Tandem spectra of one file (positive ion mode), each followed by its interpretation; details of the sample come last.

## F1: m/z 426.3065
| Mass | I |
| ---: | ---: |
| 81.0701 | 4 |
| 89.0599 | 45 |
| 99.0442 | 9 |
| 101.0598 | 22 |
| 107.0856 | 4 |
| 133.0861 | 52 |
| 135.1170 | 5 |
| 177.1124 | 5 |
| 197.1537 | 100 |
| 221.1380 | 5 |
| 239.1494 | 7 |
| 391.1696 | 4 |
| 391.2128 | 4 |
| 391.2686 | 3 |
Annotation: C20H44NO8+; most likely C20H40O8 as [M+NH4]+. No structure assigned. Class: Fatty Acyls. Elutes at 497 s.
Peaks:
239.1494 = C10H23O6+
221.1380 = C10H21O5+
197.1537 = C12H21O2+
177.1124 = C8H17O4+
135.1170 = C10H15+
133.0861 = C6H13O3+
107.0856 = C8H11+
101.0598 = C5H9O2+
99.0442 = C5H7O2+
89.0599 = C4H9O2+

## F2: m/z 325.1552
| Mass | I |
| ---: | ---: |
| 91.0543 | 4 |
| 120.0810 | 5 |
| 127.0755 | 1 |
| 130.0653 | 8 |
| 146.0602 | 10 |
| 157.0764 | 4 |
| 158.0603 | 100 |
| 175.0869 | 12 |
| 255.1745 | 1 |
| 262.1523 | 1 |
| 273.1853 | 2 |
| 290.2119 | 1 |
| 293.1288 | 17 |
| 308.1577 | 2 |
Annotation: C19H21N2O3+; most likely C19H20N2O3 as [M+H]+. No structure assigned. Elutes at 419 s.
Peaks:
293.1288 = C18H17N2O2+
175.0869 = C10H11N2O+
158.0603 = C10H8NO+
146.0602 = C9H8NO+
130.0653 = C9H8N+
120.0810 = C8H10N+
91.0543 = C7H7+
Ranked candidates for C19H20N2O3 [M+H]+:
COC1(CCNC(=O)Cc2ccccc2)C(=O)Nc2ccccc21 (in silico) 0.17
other 0.83

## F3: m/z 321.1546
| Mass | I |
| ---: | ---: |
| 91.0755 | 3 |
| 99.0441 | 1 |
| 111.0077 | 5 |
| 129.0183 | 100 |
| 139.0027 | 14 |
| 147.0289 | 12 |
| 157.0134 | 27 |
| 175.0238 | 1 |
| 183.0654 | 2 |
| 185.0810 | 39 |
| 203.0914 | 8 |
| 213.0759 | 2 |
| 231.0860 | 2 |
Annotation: C14H25O8+; most likely C14H24O8 as [M+H]+. No structure assigned. Class: Carboxylic acids and derivatives. Elutes at 352 s.
Peaks:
203.0914 = C9H15O5+
185.0810 = C9H13O4+
157.0134 = C6H5O5+
147.0289 = C5H7O5+
129.0183 = C5H5O4+
111.0077 = C5H3O3+

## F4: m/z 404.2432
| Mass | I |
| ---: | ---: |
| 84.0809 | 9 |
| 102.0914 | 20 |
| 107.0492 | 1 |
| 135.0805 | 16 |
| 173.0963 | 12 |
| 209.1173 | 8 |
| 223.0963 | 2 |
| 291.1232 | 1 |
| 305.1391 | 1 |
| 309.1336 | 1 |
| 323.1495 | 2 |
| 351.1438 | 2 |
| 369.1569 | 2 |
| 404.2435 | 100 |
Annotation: C23H34NO5+; most likely C23H33NO5 as [M+H]+. No structure assigned. Class: Benzene and substituted derivatives. Elutes at 340 s.
Peaks:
404.2435 = C23H34NO5+ precursor
305.1391 = C17H21O5+
291.1232 = C16H19O5+
223.0963 = C12H15O4+
209.1173 = C12H17O3+
173.0963 = C12H13O+
135.0805 = C9H11O+
107.0492 = C7H7O+
102.0914 = C5H12NO+
84.0809 = C5H10N+
Ranked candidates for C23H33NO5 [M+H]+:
CN(C)CC(O)COc1ccc(C(C)(C)c2ccc(OCC(O)CO)cc2)cc1 (in silico) 0.10
CCNCC(O)COc1ccc(C(C)(C)c2ccc(OCC(O)CO)cc2)cc1 (in silico) 0.09
other 0.81

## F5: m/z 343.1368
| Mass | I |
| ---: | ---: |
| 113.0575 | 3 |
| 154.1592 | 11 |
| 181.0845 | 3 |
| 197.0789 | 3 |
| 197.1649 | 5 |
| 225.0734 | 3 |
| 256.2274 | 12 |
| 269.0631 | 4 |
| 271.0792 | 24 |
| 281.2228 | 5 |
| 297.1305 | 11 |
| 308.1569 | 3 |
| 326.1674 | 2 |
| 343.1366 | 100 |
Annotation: C14H24NaO8+; most likely C14H24O8 as [M+Na]+. No structure assigned. Elutes at 364 s.
Peaks:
343.1366 = C14H24NaO8+ precursor
297.1305 = C13H22NaO6+
271.0792 = C10H16NaO7+
269.0631 = C10H14NaO7+
225.0734 = C9H14NaO5+
197.0789 = C8H14NaO4+
181.0845 = C8H14NaO3+
113.0575 = C4H10NaO2+

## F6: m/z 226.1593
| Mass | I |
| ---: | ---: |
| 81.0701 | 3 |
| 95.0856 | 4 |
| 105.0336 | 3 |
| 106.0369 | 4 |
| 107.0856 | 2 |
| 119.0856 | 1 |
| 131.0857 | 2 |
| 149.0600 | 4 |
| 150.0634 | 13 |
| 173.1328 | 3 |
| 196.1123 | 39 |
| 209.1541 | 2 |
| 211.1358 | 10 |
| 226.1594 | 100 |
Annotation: The ion is C16H20N+. Elutes at 466 s.
Peaks:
226.1594 = C16H20N+ precursor
211.1358 = C15H17N+•
196.1123 = C14H14N+
173.1328 = C13H17+
131.0857 = C10H11+
107.0856 = C8H11+
95.0856 = C7H11+
81.0701 = C6H9+

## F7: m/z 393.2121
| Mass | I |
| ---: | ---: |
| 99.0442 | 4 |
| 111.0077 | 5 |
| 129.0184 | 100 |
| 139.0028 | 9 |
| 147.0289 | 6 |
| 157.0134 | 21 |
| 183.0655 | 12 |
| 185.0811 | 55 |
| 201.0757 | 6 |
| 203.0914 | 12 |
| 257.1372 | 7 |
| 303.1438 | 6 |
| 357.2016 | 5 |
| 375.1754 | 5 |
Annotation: C18H33O9+; most likely C18H32O9 as [M+H]+. No structure assigned. Class: Carboxylic acids and derivatives. Elutes at 402 s.
Peaks:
303.1438 = C14H23O7+
203.0914 = C9H15O5+
201.0757 = C9H13O5+
185.0811 = C9H13O4+
183.0655 = C9H11O4+
157.0134 = C6H5O5+
147.0289 = C5H7O5+
129.0184 = C5H5O4+
111.0077 = C5H3O3+

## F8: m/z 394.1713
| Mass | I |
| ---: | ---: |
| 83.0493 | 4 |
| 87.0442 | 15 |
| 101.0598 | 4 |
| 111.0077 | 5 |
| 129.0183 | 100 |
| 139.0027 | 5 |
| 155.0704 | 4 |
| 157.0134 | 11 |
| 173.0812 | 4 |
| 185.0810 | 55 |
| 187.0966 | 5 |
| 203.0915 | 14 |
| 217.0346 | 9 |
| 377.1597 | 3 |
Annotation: C16H28NO10+; most likely C16H24O10 as [M+NH4]+. No structure assigned. Elutes at 422 s.
Peaks:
217.0346 = C8H9O7+
203.0915 = C9H15O5+
187.0966 = C9H15O4+
185.0810 = C9H13O4+
157.0134 = C6H5O5+
129.0183 = C5H5O4+
111.0077 = C5H3O3+
101.0598 = C5H9O2+
87.0442 = C4H7O2+

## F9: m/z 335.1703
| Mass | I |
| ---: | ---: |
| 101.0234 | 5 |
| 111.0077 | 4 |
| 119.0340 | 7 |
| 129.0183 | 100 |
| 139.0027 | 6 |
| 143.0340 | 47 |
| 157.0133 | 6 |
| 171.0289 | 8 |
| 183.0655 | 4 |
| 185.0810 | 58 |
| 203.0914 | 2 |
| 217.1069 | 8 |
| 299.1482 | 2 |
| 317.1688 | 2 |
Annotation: C15H27O8+; most likely C15H26O8 as [M+H]+. No structure assigned. Class: Carboxylic acids and derivatives. Elutes at 420 s.
Peaks:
217.1069 = C10H17O5+
185.0810 = C9H13O4+
171.0289 = C7H7O5+
157.0133 = C6H5O5+
143.0340 = C6H7O4+
129.0183 = C5H5O4+
119.0340 = C4H7O4+
111.0077 = C5H3O3+
101.0234 = C4H5O3+

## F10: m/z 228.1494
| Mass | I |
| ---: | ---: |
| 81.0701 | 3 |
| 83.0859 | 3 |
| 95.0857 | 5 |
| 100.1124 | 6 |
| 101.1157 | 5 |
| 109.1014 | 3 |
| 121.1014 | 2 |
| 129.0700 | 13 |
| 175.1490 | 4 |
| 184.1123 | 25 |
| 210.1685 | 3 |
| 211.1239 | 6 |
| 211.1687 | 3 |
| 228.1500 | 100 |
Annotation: The ion is C14H18N3+. Elutes at 478 s.
Peaks:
228.1500 = C14H18N3+ precursor
211.1239 = C14H15N2+
184.1123 = C13H14N+
129.0700 = C10H9+
121.1014 = C9H13+
109.1014 = C8H13+
100.1124 = C6H14N+
95.0857 = C7H11+
83.0859 = C6H11+
81.0701 = C6H9+

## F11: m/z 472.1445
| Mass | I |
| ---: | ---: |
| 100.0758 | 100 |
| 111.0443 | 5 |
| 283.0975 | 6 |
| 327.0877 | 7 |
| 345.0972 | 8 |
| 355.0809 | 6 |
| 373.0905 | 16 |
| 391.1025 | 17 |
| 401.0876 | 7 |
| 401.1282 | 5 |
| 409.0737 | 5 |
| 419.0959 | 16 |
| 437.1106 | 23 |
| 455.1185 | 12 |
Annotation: The ion is C20H26NO12+. Elutes at 94 s.
Peaks:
455.1185 = C20H23O12+
401.0876 = C20H17O9+
391.1025 = C19H19O9+
355.0809 = C19H15O7+
345.0972 = C18H17O7+
327.0877 = C18H15O6+
283.0975 = C17H15O4+
111.0443 = C6H7O2+

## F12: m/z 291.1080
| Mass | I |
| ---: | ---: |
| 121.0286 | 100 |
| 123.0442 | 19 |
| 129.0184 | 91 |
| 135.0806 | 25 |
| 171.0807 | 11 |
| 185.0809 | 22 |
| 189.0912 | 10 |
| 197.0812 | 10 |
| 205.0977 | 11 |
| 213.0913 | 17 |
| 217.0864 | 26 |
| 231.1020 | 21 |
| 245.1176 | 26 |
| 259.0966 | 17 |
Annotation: C12H19O8+; most likely C12H18O8 as [M+H]+. No structure assigned. Class: Carboxylic acids and derivatives. Elutes at 418 s.
Peaks:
197.0812 = C10H13O4+
185.0809 = C9H13O4+
135.0806 = C9H11O+
129.0184 = C5H5O4+
123.0442 = C7H7O2+
121.0286 = C7H5O2+

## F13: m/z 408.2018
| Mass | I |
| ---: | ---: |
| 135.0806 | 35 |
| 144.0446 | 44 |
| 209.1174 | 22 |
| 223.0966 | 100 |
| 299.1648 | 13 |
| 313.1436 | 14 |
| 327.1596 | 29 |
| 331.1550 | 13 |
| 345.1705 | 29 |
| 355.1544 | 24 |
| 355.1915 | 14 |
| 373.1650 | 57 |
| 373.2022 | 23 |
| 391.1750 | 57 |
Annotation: The ion is C21H30NO7+. Elutes at 412 s.
Peaks:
391.1750 = C21H27O7+
373.1650 = C21H25O6+
355.1544 = C21H23O5+
345.1705 = C20H25O5+
331.1550 = C19H23O5+
327.1596 = C20H23O4+
313.1436 = C19H21O4+
299.1648 = C19H23O3+
223.0966 = C12H15O4+
209.1174 = C12H17O3+
135.0806 = C9H11O+

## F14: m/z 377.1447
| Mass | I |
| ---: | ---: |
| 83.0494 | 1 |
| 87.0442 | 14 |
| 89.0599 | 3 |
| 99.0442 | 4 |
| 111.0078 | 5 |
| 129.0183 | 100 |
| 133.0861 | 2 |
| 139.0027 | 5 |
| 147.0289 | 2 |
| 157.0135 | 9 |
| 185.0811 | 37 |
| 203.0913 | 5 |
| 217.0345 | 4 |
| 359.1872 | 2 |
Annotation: The ion is C16H25O10+. Class: Carboxylic acids and derivatives. Elutes at 422 s.
Peaks:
217.0345 = C8H9O7+
203.0913 = C9H15O5+
185.0811 = C9H13O4+
157.0135 = C6H5O5+
129.0183 = C5H5O4+
111.0078 = C5H3O3+
99.0442 = C5H7O2+
87.0442 = C4H7O2+

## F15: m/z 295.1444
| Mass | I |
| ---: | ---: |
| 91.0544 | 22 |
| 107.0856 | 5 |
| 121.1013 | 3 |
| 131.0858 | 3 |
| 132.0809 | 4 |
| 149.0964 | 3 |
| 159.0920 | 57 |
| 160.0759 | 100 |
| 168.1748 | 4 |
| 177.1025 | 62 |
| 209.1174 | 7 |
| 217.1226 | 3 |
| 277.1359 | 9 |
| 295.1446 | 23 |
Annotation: C18H19N2O2+; most likely C18H18N2O2 as [M+H]+. No structure assigned. Elutes at 407 s.
Peaks:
295.1446 = C18H19N2O2+ precursor
177.1025 = C10H13N2O+
160.0759 = C10H10NO+
159.0920 = C10H11N2+
132.0809 = C9H10N+
107.0856 = C8H11+
91.0544 = C7H7+
Ranked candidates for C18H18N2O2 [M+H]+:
O=C(Cc1ccccc1)NCCc1c[nH]c2ccc(O)cc12 (in silico) 0.06
N-[2-(2-oxo-1,3-dihydroindol-3-yl)ethyl]-2-phenylacetamide, O=C(Cc1ccccc1)NCCC1C(=O)Nc2ccccc21 0.04
other 0.90

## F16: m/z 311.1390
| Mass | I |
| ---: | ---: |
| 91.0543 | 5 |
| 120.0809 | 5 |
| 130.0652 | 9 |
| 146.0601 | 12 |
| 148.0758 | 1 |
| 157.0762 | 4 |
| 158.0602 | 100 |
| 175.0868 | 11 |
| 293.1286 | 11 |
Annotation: C18H19N2O3+; most likely C18H18N2O3 as [M+H]+. No structure assigned. Elutes at 341 s.
Peaks:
293.1286 = C18H17N2O2+
175.0868 = C10H11N2O+
158.0602 = C10H8NO+
146.0601 = C9H8NO+
130.0652 = C9H8N+
120.0809 = C8H10N+
91.0543 = C7H7+
Ranked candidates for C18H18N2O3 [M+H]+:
O=C(Cc1ccccc1)NCCC1(O)C(=O)Nc2ccccc21 (in silico) 0.14
other 0.86

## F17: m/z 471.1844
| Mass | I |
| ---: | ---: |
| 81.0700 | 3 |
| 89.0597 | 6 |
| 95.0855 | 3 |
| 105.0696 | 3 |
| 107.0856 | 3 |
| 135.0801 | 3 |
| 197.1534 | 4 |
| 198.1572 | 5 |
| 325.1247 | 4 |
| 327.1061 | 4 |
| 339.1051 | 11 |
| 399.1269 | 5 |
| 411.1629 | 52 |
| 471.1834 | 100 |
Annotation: C20H32NaO11+; most likely C20H32O11 as [M+Na]+. No structure assigned. Elutes at 498 s.
Peaks:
471.1834 = C20H32NaO11+ precursor
411.1629 = C18H28NaO9+
399.1269 = C16H24NaO10+
339.1051 = C14H20NaO8+
327.1061 = C13H20NaO8+
197.1534 = C12H21O2+
135.0801 = C9H11O+
107.0856 = C8H11+
105.0696 = C8H9+
95.0855 = C7H11+
89.0597 = C4H9O2+
81.0700 = C6H9+

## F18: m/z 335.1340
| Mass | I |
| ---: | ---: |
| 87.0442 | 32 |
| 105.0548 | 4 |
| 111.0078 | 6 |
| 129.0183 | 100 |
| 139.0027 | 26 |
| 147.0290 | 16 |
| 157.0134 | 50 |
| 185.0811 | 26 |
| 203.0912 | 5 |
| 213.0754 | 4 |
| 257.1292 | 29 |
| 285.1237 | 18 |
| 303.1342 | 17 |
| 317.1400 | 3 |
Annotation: C14H23O9+; most likely C14H22O9 as [M+H]+. No structure assigned. Class: Carboxylic acids and derivatives. Elutes at 357 s.
Peaks:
203.0912 = C9H15O5+
185.0811 = C9H13O4+
157.0134 = C6H5O5+
147.0290 = C5H7O5+
129.0183 = C5H5O4+
111.0078 = C5H3O3+
87.0442 = C4H7O2+

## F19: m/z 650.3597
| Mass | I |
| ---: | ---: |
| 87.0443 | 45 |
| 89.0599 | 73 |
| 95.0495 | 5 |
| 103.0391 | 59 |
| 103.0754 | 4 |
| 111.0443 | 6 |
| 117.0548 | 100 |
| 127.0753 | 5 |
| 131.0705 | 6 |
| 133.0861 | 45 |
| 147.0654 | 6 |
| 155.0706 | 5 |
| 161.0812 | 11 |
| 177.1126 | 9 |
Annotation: C27H56NO16+; most likely C27H52O16 as [M+NH4]+. No structure assigned. Elutes at 327 s.
Peaks:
177.1126 = C8H17O4+
161.0812 = C7H13O4+
155.0706 = C8H11O3+
147.0654 = C6H11O4+
133.0861 = C6H13O3+
131.0705 = C6H11O3+
127.0753 = C7H11O2+
117.0548 = C5H9O3+
111.0443 = C6H7O2+
103.0754 = C5H11O2+
103.0391 = C4H7O3+
95.0495 = C6H7O+
89.0599 = C4H9O2+
87.0443 = C4H7O2+
Ranked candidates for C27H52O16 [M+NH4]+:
COC(=O)COCCOCCOCCOCCOCCOCCOCCOCCOCCOCCOCCOCC(=O)O 0.30
other 0.70

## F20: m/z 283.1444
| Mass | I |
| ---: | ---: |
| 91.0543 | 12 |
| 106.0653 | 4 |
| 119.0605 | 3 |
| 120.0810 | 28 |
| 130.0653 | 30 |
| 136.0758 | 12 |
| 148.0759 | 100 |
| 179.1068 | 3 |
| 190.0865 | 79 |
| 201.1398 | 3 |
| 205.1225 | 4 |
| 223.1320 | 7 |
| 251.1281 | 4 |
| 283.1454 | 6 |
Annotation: C17H19N2O2+; most likely C17H18N2O2 as [M+H]+. No structure assigned. Elutes at 458 s.
Peaks:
283.1454 = C17H19N2O2+ precursor
190.0865 = C11H12NO2+
148.0759 = C9H10NO+
136.0758 = C8H10NO+
130.0653 = C9H8N+
120.0810 = C8H10N+
91.0543 = C7H7+
Ranked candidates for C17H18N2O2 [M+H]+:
N-phenyl-3-[(2-phenylacetyl)amino]propanamide, O=C(Cc1ccccc1)NCCC(=O)Nc1ccccc1 0.06
Nc1ccccc1C(=O)CCNC(=O)Cc1ccccc1 (in silico) 0.04
other 0.90

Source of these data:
Source given for the study: environmental samples
Mass spectrometer: Q Exactive
Study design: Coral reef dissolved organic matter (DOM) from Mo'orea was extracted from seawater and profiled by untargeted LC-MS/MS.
Material: seawater DOM (PPL extract)
Setting: coral reef, Mo'orea
Method: Q Exactive LC-MS/MS, PPL extract
Title: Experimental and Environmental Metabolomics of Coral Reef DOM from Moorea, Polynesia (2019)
